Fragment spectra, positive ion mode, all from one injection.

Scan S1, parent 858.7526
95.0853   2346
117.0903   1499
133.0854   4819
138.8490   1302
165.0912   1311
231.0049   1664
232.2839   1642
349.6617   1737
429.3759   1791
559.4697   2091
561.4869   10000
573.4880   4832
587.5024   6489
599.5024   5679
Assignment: C54H100NO6+; most likely C54H96O6 as [M+NH4]+. No structure assigned. Elutes at 704 s. Collision energy 35.

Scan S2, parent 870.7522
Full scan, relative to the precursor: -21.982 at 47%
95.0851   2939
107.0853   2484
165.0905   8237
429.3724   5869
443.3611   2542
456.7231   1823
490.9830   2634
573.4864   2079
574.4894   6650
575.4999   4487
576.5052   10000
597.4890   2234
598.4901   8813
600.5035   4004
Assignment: [M+NH4]+ of TG 52:5, C55H96O6 (rule-based lipid annotation). Only the total of carbons and double bonds is known. Elutes at 704 s. Collision energy 35.

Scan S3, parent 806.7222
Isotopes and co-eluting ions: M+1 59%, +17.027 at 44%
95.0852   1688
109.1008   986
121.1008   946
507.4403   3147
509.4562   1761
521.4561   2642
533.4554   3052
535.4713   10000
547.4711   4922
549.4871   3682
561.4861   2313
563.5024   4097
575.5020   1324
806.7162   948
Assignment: Level 3: TG 47:2 | C50H92O6 | [M+NH4]+. Only the total of carbons and double bonds is known. Elutes at 704 s. Collision energy 35.

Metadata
Source: Homo sapiens
Instrument: Obitrap ID-X Tribrid
Time: 219 days post-mortem
Decomposition stage: Skeletonised
Clinical group: deceased body donor
Material: tibial bone
Method: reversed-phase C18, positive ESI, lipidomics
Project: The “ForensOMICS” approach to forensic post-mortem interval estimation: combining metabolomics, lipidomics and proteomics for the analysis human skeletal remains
